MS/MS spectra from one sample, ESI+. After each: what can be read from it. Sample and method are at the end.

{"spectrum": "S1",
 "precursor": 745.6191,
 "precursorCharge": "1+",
 "peaks": [[745.616, 100, "C42H86N2O6P+ (precursor)"], [604.535, 42], [184.072, 36], [603.523, 3, "C34H72N2O4P+"]]}
Annotation: [M+H]+ of SM 37:1;O2, C42H85N2O6P (rule-based lipid annotation). Retention 412 s.

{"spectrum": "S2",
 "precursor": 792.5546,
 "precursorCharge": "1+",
 "peaks": [[651.530, 100], [792.549, 34, "C45H79NO8P+ (precursor)"], [653.400, 12], [653.202, 11], [653.593, 8], [652.605, 8, "C44H78NO2+"], [341.304, 8, "C21H41O3+"], [652.984, 7], [649.444, 6], [354.278, 6]]}
Annotation: Composition C45H79NO8P+; not identified further. Class: Glycerophospholipids. Retention 412 s.

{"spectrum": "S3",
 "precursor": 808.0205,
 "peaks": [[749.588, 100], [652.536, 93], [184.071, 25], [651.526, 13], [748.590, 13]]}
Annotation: No annotation. Retention 413 s.

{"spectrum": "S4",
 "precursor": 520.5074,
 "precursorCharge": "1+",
 "peaks": [[264.268, 100, "C18H34N+"], [520.509, 99, "C34H66NO2+ (precursor)"], [282.277, 14], [502.497, 10, "C34H64NO+ (H2O lost)"], [252.270, 7, "C17H34N+"], [490.496, 5]]}
Annotation: Composition C34H66NO2+; not identified further. Class: Sphingolipids. Retention 414 s.

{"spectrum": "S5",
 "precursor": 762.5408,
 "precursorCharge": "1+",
 "peaks": [[385.274, 100, "C25H37O3+"], [184.073, 72, "C5H15NO4P+"], [378.278, 46], [621.524, 31, "C42H69O3+"], [371.103, 16, "C20H20O5P+"], [185.076, 14], [355.069, 13], [357.067, 12], [373.097, 12], [508.284, 7, "C27H43NO6P+"]]}
Annotation: Composition C44H77NO7P+; not identified further. Class: Glycerophospholipids. Retention 416 s.

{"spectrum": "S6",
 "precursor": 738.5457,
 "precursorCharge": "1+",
 "peaks": [[738.537, 100, "C42H77NO7P+ (precursor)"], [361.272, 35, "C23H37O3+"], [378.276, 20, "C19H41NO4P+"], [597.525, 11], [293.281, 3], [484.283, 3], [576.548, 2], [269.223, 2], [280.301, 1, "C19H38N+"], [452.318, 1]]}
Annotation: C42H76NO7P, [M+H]+: PE O-37:5 or an isomer (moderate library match). Retention 418 s.

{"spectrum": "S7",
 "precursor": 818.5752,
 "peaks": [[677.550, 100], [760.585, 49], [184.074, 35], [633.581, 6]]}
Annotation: Unassigned. Retention 421 s.

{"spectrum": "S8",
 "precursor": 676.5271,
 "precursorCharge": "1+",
 "peaks": [[676.527, 100, "C37H75NO7P+ (precursor)"], [313.275, 42, "C19H37O3+"], [364.263, 20], [535.509, 19], [285.243, 10, "C17H33O3+"], [392.293, 7, "C20H43NO4P+"], [279.265, 3], [266.282, 3]]}
Annotation: Level 3: C37H74NO7P | [M+H]+ | PE O-32:1 or isomer. Sum composition; the individual chains are not resolved. Compound class: ether phosphatidylethanolamine. Retention 425 s.

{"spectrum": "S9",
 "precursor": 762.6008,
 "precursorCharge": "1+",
 "peaks": [[762.599, 100, "C42H85NO8P+ (precursor)"], [184.074, 35, "C5H15NO4P+"], [760.152, 5], [125.000, 3, "C2H6O4P+"], [184.963, 1]]}
Annotation: Lipid: PC 34:0 (C42H84NO8P, [M+H]+). Retention 425 s.

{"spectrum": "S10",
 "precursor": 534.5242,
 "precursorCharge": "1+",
 "peaks": [[264.269, 100, "C18H34N+"], [534.524, 98, "C35H68NO2+ (precursor)"], [282.280, 14, "C18H36NO+"], [252.270, 10, "C17H34N+"], [516.514, 10, "C35H66NO+ (H2O lost)"]]}
Annotation: Composition C35H68NO2+; not identified further. Class: Sphingolipids. Retention 430 s.

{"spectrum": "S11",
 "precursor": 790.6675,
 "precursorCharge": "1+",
 "peaks": [[184.074, 100, "C5H15NO4P+"], [185.077, 42], [186.078, 18], [788.080, 9]]}
Annotation: Level 3: PC O-37:0 | C45H92NO7P | [M+H]+. Retention 436 s.

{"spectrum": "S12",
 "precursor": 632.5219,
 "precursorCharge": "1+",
 "peaks": [[313.273, 100, "C19H37O3+"], [632.525, 77, "C39H70NO5+ (precursor)"], [615.500, 28, "C39H67O5+ (NH3 lost)"], [597.485, 24], [359.259, 24, "C23H35O3+"], [285.223, 20, "C20H29O+"], [267.218, 13], [201.164, 11, "C15H21+"], [257.242, 6], [131.086, 4, "C10H11+"]]}
Annotation: Fragments are those of a diacylglycerol. Mass fits DG 16:0_20:5, C39H66O5, as [M+NH4]+. Retention 437 s.

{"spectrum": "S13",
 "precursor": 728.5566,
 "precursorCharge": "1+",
 "peaks": [[728.556, 100, "C41H79NO7P+ (precursor)"], [337.273, 26, "C21H37O3+"], [339.289, 20, "C21H39O3+"], [587.541, 16, "C39H71O3+"], [392.292, 14, "C20H43NO4P+"], [390.279, 11], [579.531, 7], [365.305, 5, "C23H41O3+"], [726.226, 2], [307.300, 2, "C21H39O+"]]}
Annotation: C41H79NO7P+; most likely C41H78NO7P as [M+H]+. No structure assigned. Class: Glycerophospholipids. Retention 437 s.

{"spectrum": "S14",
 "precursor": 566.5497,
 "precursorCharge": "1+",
 "peaks": [[548.539, 100, "C36H70NO2+ (H2O lost)"], [264.269, 86, "C18H34N+"], [566.548, 19, "C36H72NO3+ (precursor)"], [530.529, 13, "C36H68NO+ (2 H2O lost)"], [282.279, 12, "C18H36NO+"], [252.269, 7, "C17H34N+"]]}
Annotation: Head-group and chain ions give ceramide: Cer 18:1;O2/18:0, C36H71NO3, [M+H]+. Retention 448 s.

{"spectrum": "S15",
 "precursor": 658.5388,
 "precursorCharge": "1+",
 "peaks": [[313.274, 100, "C19H37O3+"], [658.539, 66, "C41H72NO5+ (precursor)"], [385.275, 19, "C25H37O3+"], [641.510, 18], [311.238, 10, "C22H31O+"], [623.503, 9, "C41H67O4+ (H2O + NH3 lost)"], [293.226, 6, "C22H29+"]]}
Annotation: DG 16:0_22:6, C41H68O5, [M+NH4]+; diacylglycerol by its class-specific fragments. Retention 448 s.

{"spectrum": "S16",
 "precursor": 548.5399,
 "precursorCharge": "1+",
 "peaks": [[548.540, 100, "C36H70NO2+ (precursor)"], [264.268, 85, "C18H34N+"], [282.279, 13, "C18H36NO+"], [252.268, 10, "C17H34N+"], [530.530, 10, "C36H68NO+ (H2O lost)"]]}
Annotation: Composition C36H70NO2+; not identified further. Class: Sphingolipids. Retention 450 s.

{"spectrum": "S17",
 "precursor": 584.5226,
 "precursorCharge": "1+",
 "peaks": [[549.487, 100, "C35H65O4+ (H2O + NH3 lost)"], [313.274, 64, "C19H37O3+"], [311.258, 47, "C19H35O3+"], [584.521, 38, "C35H70NO5+ (precursor)"], [195.037, 8], [567.491, 8], [339.288, 8, "C21H39O3+"], [285.241, 7]]}
Annotation: DG 16:0_16:1, C35H66O5, [M+NH4]+; diacylglycerol by its class-specific fragments. Retention 453 s.

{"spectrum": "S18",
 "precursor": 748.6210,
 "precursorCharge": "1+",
 "peaks": [[748.622, 100, "C42H87NO7P+ (precursor)"], [184.073, 25, "C5H15NO4P+"], [607.553, 2]]}
Annotation: ether phosphatidylcholine; PC O-34:0; C42H86NO7P; [M+H]+. Only the total of carbons and double bonds is known. Retention 453 s.

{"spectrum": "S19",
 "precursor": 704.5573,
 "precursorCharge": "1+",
 "peaks": [[704.557, 100, "C39H79NO7P+ (precursor)"], [313.274, 67, "C19H37O3+"], [392.292, 36, "C20H43NO4P+"], [563.538, 22, "C37H71O3+"], [436.283, 4, "C21H43NO6P+"], [307.299, 4, "C21H39O+"], [294.315, 3, "C20H40N+"]]}
Annotation: C39H79NO7P+; most likely C39H78NO7P as [M+H]+. No structure assigned. Class: Glycerophospholipids. Retention 457 s.

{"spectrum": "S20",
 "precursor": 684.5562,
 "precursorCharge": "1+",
 "peaks": [[684.557, 100, "C43H74NO5+ (precursor)"], [339.290, 62, "C21H39O3+"], [649.515, 20], [667.534, 20, "C43H71O5+ (NH3 lost)"], [293.224, 8], [385.276, 8, "C25H37O3+"], [425.327, 8, "C25H45O5+"], [311.236, 8], [667.455, 6], [411.307, 6]]}
Annotation: DG 18:1_22:6, C43H70O5, [M+NH4]+; diacylglycerol by its class-specific fragments. Retention 458 s.

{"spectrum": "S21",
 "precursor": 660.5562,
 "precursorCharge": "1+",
 "peaks": [[339.290, 100, "C21H39O3+"], [660.553, 87, "C41H74NO5+ (precursor)"], [643.525, 40], [625.518, 30, "C41H69O4+ (H2O + NH3 lost)"], [361.275, 22, "C23H37O3+"], [287.235, 22], [269.227, 11, "C20H29+"], [203.178, 9], [313.272, 6]]}
Annotation: DG 18:1_20:4, C41H70O5, [M+NH4]+; diacylglycerol by its class-specific fragments. Retention 463 s.

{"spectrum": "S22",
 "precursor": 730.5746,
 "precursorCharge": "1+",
 "peaks": [[730.573, 100, "C41H81NO7P+ (precursor)"], [339.289, 58, "C21H39O3+"], [392.292, 27, "C20H43NO4P+"], [589.554, 16, "C39H73O3+"], [462.297, 4, "C23H45NO6P+"], [307.299, 3, "C21H39O+"]]}
Annotation: C41H81NO7P+; most likely C41H80NO7P as [M+H]+. No structure assigned. Class: Glycerophospholipids. Retention 463 s.

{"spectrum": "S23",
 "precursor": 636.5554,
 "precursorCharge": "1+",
 "peaks": [[636.556, 100, "C39H74NO5+ (precursor)"], [601.518, 97, "C39H69O4+ (H2O + NH3 lost)"], [313.274, 82, "C19H37O3+"], [363.290, 79, "C23H39O3+"], [619.532, 54, "C39H71O5+ (NH3 lost)"], [289.253, 24, "C20H33O+"], [271.245, 7], [337.280, 5]]}
Annotation: [M+NH4]+ of DG 16:0_20:3, C39H70O5 (rule-based lipid annotation). Double-bond positions are not determined. Retention 469 s.

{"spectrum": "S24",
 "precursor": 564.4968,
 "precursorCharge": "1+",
 "peaks": [[519.477, 100, "C34H63O3+ (CH3NO lost)"], [564.498, 67, "C35H66NO4+ (precursor)"], [547.472, 48, "C35H63O4+ (NH3 lost)"], [529.461, 20, "C35H61O3+ (H2O + NH3 lost)"], [277.182, 10], [463.418, 10], [249.185, 7, "C16H25O2+"], [259.167, 4]]}
Annotation: Best ion formula, uncertain: C35H66NO4+. Retention 470 s.

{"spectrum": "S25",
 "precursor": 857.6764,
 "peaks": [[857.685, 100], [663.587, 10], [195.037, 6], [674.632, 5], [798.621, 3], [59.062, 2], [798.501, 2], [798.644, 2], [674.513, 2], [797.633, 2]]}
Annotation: Unassigned. Retention 476 s.

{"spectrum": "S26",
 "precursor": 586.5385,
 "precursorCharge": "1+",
 "peaks": [[551.504, 100, "C35H67O4+ (H2O + NH3 lost)"], [313.274, 99, "C19H37O3+"], [586.543, 23, "C35H72NO5+ (precursor)"], [569.515, 5, "C35H69O5+ (NH3 lost)"]]}
Annotation: Level 3: DG 16:0_16:0 | C35H68O5 | [M+NH4]+. The spectrum gives chain length, not branching or attachment site. Retention 478 s.

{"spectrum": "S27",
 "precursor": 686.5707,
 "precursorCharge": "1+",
 "peaks": [[341.305, 100, "C21H41O3+"], [686.570, 60, "C43H76NO5+ (precursor)"], [669.543, 22, "C43H73O5+ (NH3 lost)"], [385.274, 20, "C25H37O3+"], [651.532, 14], [311.236, 12, "C22H31O+"], [293.226, 7, "C22H29+"]]}
Annotation: Level 3: DG 18:0_22:6 | C43H72O5 | [M+NH4]+. Retention 482 s.

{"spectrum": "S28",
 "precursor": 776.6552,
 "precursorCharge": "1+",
 "peaks": [[776.650, 100, "C44H91NO7P+ (precursor)"], [184.074, 18, "C5H15NO4P+"], [691.533, 10], [716.473, 6], [385.273, 5], [714.509, 3], [774.147, 2], [635.544, 2], [392.286, 2], [371.097, 2]]}
Annotation: Lipid: PC O-36:0 (C44H90NO7P, [M+H]+). Only the total of carbons and double bonds is known. Retention 484 s.

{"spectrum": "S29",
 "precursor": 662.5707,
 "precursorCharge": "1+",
 "peaks": [[341.304, 100, "C21H41O3+"], [662.569, 61, "C41H76NO5+ (precursor)"], [645.542, 31], [361.274, 21, "C23H37O3+"], [287.237, 19, "C20H31O+"], [627.532, 17], [269.226, 11, "C20H29+"], [203.179, 7, "C15H23+"]]}
Annotation: [M+NH4]+ of DG 18:0_20:4, C41H72O5 (rule-based lipid annotation). Retention 486 s.

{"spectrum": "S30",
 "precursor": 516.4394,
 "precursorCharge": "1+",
 "peaks": [[173.061, 100, "C11H9O2+"], [499.423, 74], [443.349, 62], [131.050, 44, "C9H7O+"], [229.122, 40, "C15H17O2+"], [443.374, 7], [191.071, 7, "C11H11O3+"], [145.067, 6]]}
Annotation: Composition C33H58NO3+; not identified further. Retention 488 s.

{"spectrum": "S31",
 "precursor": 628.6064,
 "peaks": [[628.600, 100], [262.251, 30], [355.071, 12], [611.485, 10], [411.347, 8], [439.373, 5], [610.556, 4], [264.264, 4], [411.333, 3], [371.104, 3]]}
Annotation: Unassigned. Retention 494 s.

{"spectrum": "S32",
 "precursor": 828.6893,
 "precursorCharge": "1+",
 "peaks": [[810.680, 100, "C48H92NO8+ (H2O lost)"], [828.693, 35, "C48H94NO9+ (precursor)"], [648.629, 33, "C42H82NO3+"], [630.616, 30], [264.269, 14, "C18H34N+"], [618.620, 6, "C41H80NO2+"]]}
Annotation: C48H94NO9+; most likely C48H93NO9 as [M+H]+. No structure assigned. Class: Sphingolipids. Retention 497 s.

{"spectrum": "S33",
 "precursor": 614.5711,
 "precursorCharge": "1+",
 "peaks": [[579.534, 100, "C37H71O4+ (H2O + NH3 lost)"], [313.273, 18, "C19H37O3+"], [341.305, 17, "C21H41O3+"], [614.571, 13, "C37H76NO5+ (precursor)"]]}
Annotation: Best ion formula, uncertain: C37H76NO5+. Retention 509 s.

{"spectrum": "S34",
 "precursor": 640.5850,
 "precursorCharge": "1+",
 "peaks": [[605.549, 100, "C39H73O4+ (H2O + NH3 lost)"], [640.588, 25, "C39H78NO5+ (precursor)"], [339.287, 22], [341.304, 21, "C21H41O3+"]]}
Annotation: C39H78NO5+; most likely C39H74O5 as [M+NH4]+. No structure assigned. Class: Glycerolipids. Retention 515 s.

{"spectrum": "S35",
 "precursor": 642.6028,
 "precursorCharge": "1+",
 "peaks": [[607.565, 100, "C39H75O4+ (H2O + NH3 lost)"], [341.304, 23, "C21H41O3+"], [642.603, 11, "C39H80NO5+ (precursor)"]]}
Annotation: [M+NH4]+ of DG 18:0_18:0, C39H76O5 (rule-based lipid annotation). Branching and the place of the chain on the backbone are not determined. Retention 536 s.

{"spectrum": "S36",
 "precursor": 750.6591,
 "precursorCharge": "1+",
 "peaks": [[750.660, 100, "C46H88NO6+ (precursor)"], [507.440, 34, "C32H59O4+"], [493.422, 27], [479.406, 25], [505.430, 9], [533.455, 7, "C34H61O4+"], [547.474, 5, "C35H63O4+"], [535.475, 5, "C34H63O4+"], [732.717, 4], [491.412, 4, "C31H55O4+"]]}
Annotation: [M+NH4]+ of TG 43:2, C46H84O6 (rule-based lipid annotation). Sum composition; the individual chains are not resolved. Retention 571 s.

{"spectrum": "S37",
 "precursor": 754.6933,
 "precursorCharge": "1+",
 "peaks": [[754.687, 100, "C46H92NO6+ (precursor)"], [509.455, 55, "C32H61O4+"], [495.439, 33], [481.424, 25, "C30H57O4+"], [523.470, 23, "C33H63O4+"], [537.484, 12], [467.407, 3]]}
Annotation: triacylglycerol; TG 43:0; C46H88O6; [M+NH4]+. Retention 594 s.

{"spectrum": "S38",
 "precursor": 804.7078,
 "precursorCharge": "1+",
 "peaks": [[804.708, 100, "C50H94NO6+ (precursor)"], [533.457, 33, "C34H61O4+"], [547.470, 18], [507.444, 15], [561.484, 10], [786.770, 9], [521.452, 6], [519.436, 5], [744.601, 5], [535.482, 4]]}
Annotation: [M+NH4]+ of TG 47:3, C50H90O6 (rule-based lipid annotation). Retention 596 s.

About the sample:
Organism or sample type: Mus musculus
Sample metadata: material: Retina; health: control; method: positive ion mode; genotype: db/m control
Project: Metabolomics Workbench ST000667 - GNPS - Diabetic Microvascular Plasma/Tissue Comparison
